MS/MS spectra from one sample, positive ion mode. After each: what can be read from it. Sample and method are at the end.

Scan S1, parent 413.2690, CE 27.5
67.0551	12.0 "C5H7+"
79.0550	29.5 "C6H7+"
81.0706	100.0 "C6H9+"
91.0548	18.5 "C7H7+"
93.0705	19.2 "C7H9+"
95.0861	11.8 "C7H11+"
105.0704	19.0 "C8H9+"
107.0860	23.8 "C8H11+"
109.0653	39.0 "C7H9O+"
119.0858	25.1 "C9H11+"
121.1014	11.5 "C9H13+"
133.1014	22.1 "C10H13+"
135.0806	16.6 "C9H11O+"
145.1012	12.5 "C11H13+"
149.0963	22.3 "C10H13O+"
159.1170	12.4 "C12H15+"
161.0963	16.7 "C11H13O+"
413.2685	55.3 "C26H37O4+ (precursor)"
The ion is C26H37O4+.

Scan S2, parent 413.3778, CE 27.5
57.0708	24.8 "C4H9+"
67.0551	30.3 "C5H7+"
69.0707	45.3 "C5H9+"
81.0706	65.2 "C6H9+"
93.0705	46.5 "C7H9+"
95.0861	100.0 "C7H11+"
105.0703	30.0 "C8H9+"
107.0860	53.3 "C8H11+"
109.1016	60.5 "C8H13+"
119.0859	37.9 "C9H11+"
121.1015	53.1 "C9H13+"
123.1173	28.8 "C9H15+"
133.1013	27.1 "C10H13+"
135.1169	33.2 "C10H15+"
147.1171	25.8 "C11H15+"
149.1329	25.4 "C11H17+"
395.3681	41.7 "C29H47+ (H2O lost)"
413.3782	74.0 "C29H49O+ (precursor)"
C29H49O+; most likely C29H48O as [M+H]+. No structure assigned. Likely class: Steroids and steroid derivatives.

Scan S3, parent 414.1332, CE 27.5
58.9959	12.8 "C2H3S+"
70.0660	19.9
76.0223	74.5 "C2H6NS+"
84.0451	15.2 "C4H6NO+"
84.0815	4.8
86.0971	5.3
107.0496	100.0 "C7H7O+"
116.0169	18.3 "C4H6NOS+"
130.0501	7.6 "C5H8NO3+"
136.0620	8.9
142.0322	6.8 "C6H8NOS+"
144.0116	9.7 "C5H6NO2S+"
162.0222	33.1 "C5H8NO3S+"
162.0412	4.6
179.0486	77.5 "C5H11N2O3S+"
182.0632	4.7 "C9H12NOS+"
233.0594	13.9 "C8H13N2O4S+"
308.0912	19.6 "C10H18N3O6S+"
Neutral formula C17H23N3O7S ([M+H]+); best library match S-(4-Hydroxybenzyl)glutathione, SMILES C(=O)(CCC(N)C(=O)O)NC(CSCc1ccc(O)cc1)C(=O)NCC(=O)O. Could also be C=CC=CC=CC(=O)NC(CCC(=O)NC(CS)C(=O)NCC(=O)O)C(=O)O. Class: Organic acids and derivatives > Carboxylic acids and derivatives.

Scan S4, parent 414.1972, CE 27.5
59.0500	55.0 "C3H7O+"
69.0343	9.4 "C4H5O+"
70.0659	9.3
72.0815	5.7
73.0656	100.0 "C4H9O+"
81.0341	6.2 "C5H5O+"
84.0814	5.4
85.0291	22.6 "C4H5O2+"
86.0971	10.4
87.0082	8.1 "C3H3O3+"
97.0291	8.2 "C5H5O2+"
105.0188	8.1 "C3H5O4+"
107.0495	6.6 "C7H7O+"
109.0288	6.1 "C6H5O2+"
117.0915	12.4 "C6H13O2+"
127.0393	12.7 "C6H7O3+"
131.1071	13.9 "C7H15O2+"
149.1174	80.7 "C7H17O3+"
C16H32NO11+; most likely C16H28O11 as [M+NH4]+. No structure assigned.

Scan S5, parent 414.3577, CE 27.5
55.0551	19.5 "C4H7+"
57.0708	12.9 "C4H9+"
67.0550	3.2
69.0707	29.2 "C5H9+"
71.0864	8.1 "C5H11+"
81.0706	6.6 "C6H9+"
83.0862	22.2 "C6H11+"
85.1018	4.9 "C6H13+"
93.0706	3.7
95.0861	4.9 "C7H11+"
97.1017	22.1 "C7H13+"
102.0555	12.3 "C4H8NO2+"
104.0711	100.0 "C4H10NO2+"
107.0860	3.4
111.1172	9.6 "C8H15+"
125.1326	3.9
293.2838	8.8
396.3468	12.3
The ion is C24H48NO4+. Likely class: Carboxylic acids and derivatives.

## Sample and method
Source given for the study: Bletilla striata
MS platform: Q Exactive
Dataset: Reference metabolome of Bletilla striata, several tissues, redundant spectra removed
